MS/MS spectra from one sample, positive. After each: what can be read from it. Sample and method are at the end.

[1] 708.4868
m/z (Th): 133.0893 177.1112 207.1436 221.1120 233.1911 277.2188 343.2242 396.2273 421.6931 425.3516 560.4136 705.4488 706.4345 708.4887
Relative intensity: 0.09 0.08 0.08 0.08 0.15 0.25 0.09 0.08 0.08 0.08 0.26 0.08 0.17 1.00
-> Unassigned. It comes off at 6.2 min.

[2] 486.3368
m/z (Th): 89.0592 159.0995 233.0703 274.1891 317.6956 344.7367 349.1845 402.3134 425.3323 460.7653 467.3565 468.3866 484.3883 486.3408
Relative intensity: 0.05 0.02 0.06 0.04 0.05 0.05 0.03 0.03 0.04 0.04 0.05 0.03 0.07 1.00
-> No annotation. It comes off at 5.6 min.

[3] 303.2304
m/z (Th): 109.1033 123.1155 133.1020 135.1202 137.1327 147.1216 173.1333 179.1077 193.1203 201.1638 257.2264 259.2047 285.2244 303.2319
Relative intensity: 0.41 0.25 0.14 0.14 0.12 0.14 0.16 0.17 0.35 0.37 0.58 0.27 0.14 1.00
assignment: - [C9H15+] [C10H13+] - [C10H17+] - [C13H17+] [C11H15O2+] [C12H17O2+] [C15H21+] [C19H29+ (loss of CH2O2)] [C18H27O+ (loss of C2H4O)] - [precursor]
-> Ion formula C20H31O2+; adduct and structure open. Class: Prenol lipids. Estimated probability 1.00. It comes off at 5.7 min.
Ranked candidates for C20H30O2 [M+H]+: (5xi,9xi,13alpha)-Pimara-7,15-dien-18-oic acid, C=CC1(C)CCC2C(=CCC3C(C)(C(=O)O)CCCC23C)C1 10%; something else 90%

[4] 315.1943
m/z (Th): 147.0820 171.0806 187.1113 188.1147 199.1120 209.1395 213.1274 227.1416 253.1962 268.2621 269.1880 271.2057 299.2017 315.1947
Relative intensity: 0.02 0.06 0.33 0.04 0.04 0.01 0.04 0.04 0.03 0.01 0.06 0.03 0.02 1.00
assignment: [C10H11O+] [C12H11O+] [C13H15O+] - [C14H15O+] - [C15H17O+] [C16H19O+ (loss of C4H8O2)] [C19H25+ (loss of CH2O3)] - [C19H25O+ (loss of CH2O2)] [C19H27O+ (loss of CO2)] - [precursor]
-> Level 3: C20H26O3 | [M+H]+ | 1,4a-dimethyl-9-oxo-7-propan-2-yl-3,4,10,10a-tetrahydro-2H-phenanthrene-1-carboxylic acid or isomer | c1cc2c(cc1C(C)C)C(=O)CC1C(C)(C(=O)O)CCCC21C. Belongs to Lipids and lipid-like molecules / Prenol lipids. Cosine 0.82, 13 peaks. It comes off at 5.7 min.

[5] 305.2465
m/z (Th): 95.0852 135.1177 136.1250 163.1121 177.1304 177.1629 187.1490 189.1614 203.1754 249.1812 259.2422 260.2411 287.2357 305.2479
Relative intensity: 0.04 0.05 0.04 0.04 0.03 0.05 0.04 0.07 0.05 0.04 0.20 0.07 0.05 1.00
assignment: [C7H11+] [C10H15+] - [C11H15O+] - [C13H21+] [C14H19+] [C14H21+] - - [C19H31+ (loss of CH2O2)] - [C20H31O+ (loss of H2O)] [precursor]
-> Ion formula C20H33O2+; adduct and structure open. Estimated probability 1.00. It comes off at 7.3 min.

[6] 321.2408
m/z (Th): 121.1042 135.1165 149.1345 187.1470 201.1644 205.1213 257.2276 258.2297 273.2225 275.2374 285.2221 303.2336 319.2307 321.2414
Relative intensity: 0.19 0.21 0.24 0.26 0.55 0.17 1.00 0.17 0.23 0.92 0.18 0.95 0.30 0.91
assignment: - [C10H15+] - [C14H19+] [C15H21+] [C13H17O2+] [C19H29+ (loss of CH2O2 + H2O)] - [C19H29O+ (loss of CH4O2)] [C19H31O+ (loss of CH2O2)] [C20H29O+ (loss of 2 H2O)] [C20H31O2+ (loss of H2O)] - [precursor]
-> Ion formula C20H33O3+; adduct and structure open. Estimated probability 0.99. It comes off at 6.2 min.

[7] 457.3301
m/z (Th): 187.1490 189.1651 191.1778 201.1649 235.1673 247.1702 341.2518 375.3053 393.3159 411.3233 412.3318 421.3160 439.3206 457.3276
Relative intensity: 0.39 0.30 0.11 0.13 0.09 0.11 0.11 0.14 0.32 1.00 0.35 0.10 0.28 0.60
assignment: [C14H19+] [C14H21+] [C14H23+] [C15H21+] [C15H23O2+] [C16H23O2+] - [C28H39+ (loss of CH6O4)] [C28H41O+ (loss of CH2O2 + H2O)] [C28H43O2+ (loss of CH2O2)] - - [C29H43O3+ (loss of H2O)] [precursor]
-> Ion formula C29H45O4+; adduct and structure open. Estimated probability 0.90. It comes off at 5.5 min.

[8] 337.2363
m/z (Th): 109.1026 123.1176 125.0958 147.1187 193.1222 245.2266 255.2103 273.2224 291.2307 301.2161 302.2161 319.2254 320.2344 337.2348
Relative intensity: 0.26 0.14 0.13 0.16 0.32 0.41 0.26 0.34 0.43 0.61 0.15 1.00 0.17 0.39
assignment: [C8H13+] [C9H15+] [C8H13O+] - [C12H17O2+] [C18H29+ (loss of C2H4O4)] [C19H27+ (loss of CH6O4)] [C19H29O+ (loss of CH2O2 + H2O)] [C19H31O2+ (loss of CH2O2)] [C20H29O2+ (loss of 2 H2O)] - [C20H31O3+ (loss of H2O)] - [precursor]
-> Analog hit: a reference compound | C=CC1(C)CC(O)C2(CCC3C(C)(C(=O)O)CCCC3(C)C2=O)C1 | [M+H]+ | delta +2.0157 | +H2. 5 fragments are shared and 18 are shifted. So [M+H]+ of C20H32O4. Likely change: two more hydrogens (a reduced form). Treat the relationship as a lead only. It comes off at 5.4 min.

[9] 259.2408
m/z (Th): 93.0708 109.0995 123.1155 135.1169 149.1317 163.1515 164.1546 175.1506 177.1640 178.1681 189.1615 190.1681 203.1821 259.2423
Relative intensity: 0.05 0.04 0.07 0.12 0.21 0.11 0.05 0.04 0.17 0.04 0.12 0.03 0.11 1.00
assignment: [C7H9+] [C8H13+] [C9H15+] [C10H15+] [C11H17+] - - - [C13H21+ (loss of C6H10)] - [C14H21+ (loss of C5H10)] - - [precursor]
-> Ion formula C19H31+; adduct and structure open. Estimated probability 0.99. It comes off at 7.3 min.

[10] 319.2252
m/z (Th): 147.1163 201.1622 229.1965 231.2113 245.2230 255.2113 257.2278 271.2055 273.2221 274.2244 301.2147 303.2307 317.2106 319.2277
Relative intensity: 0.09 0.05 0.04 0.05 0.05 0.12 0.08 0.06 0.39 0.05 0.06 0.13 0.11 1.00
assignment: [C11H15+] [C15H21+] [C17H25+ (loss of C3H6O3)] [C17H27+ (loss of C3H4O3)] - [C19H27+ (loss of CH2O2 + H2O)] [C19H29+ (loss of CH2O3)] [C19H27O+ (loss of CH4O2)] [C19H29O+ (loss of CH2O2)] - [C20H29O2+ (loss of H2O)] - - [precursor]
-> Ion formula C20H31O3+; adduct and structure open. Estimated probability 1.00. It comes off at 5.8 min.

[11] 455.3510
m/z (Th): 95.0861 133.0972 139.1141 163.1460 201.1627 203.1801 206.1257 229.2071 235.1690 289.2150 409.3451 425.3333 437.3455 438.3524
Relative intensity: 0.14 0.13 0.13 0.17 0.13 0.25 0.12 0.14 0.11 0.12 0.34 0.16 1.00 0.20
assignment: [C7H11+] - - [C12H19+] [C15H21+] [C15H23+] - - [C15H23O2+] [C19H29O2+] [C29H45O+ (loss of CH2O2)] - [C30H45O2+ (loss of H2O)] -
-> Ion formula C30H47O3+; adduct and structure open. Estimated probability 0.97. It comes off at 5.9 min.

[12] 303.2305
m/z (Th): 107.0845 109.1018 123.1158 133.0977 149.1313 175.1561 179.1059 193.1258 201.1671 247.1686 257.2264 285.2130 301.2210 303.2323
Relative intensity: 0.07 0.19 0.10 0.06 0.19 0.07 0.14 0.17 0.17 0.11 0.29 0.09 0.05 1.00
assignment: [C8H11+] [C8H13+] [C9H15+] - [C11H17+] - [C11H15O2+] - - [C16H23O2+ (loss of C4H8)] [C19H29+ (loss of CH2O2)] - - [precursor]
-> Ion formula C20H31O2+; adduct and structure open. Class: Prenol lipids. Estimated probability 0.99. It comes off at 5.7 min.

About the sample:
Acquired on: maXis
Sample metadata: run type: blank
Dataset: skin swabs
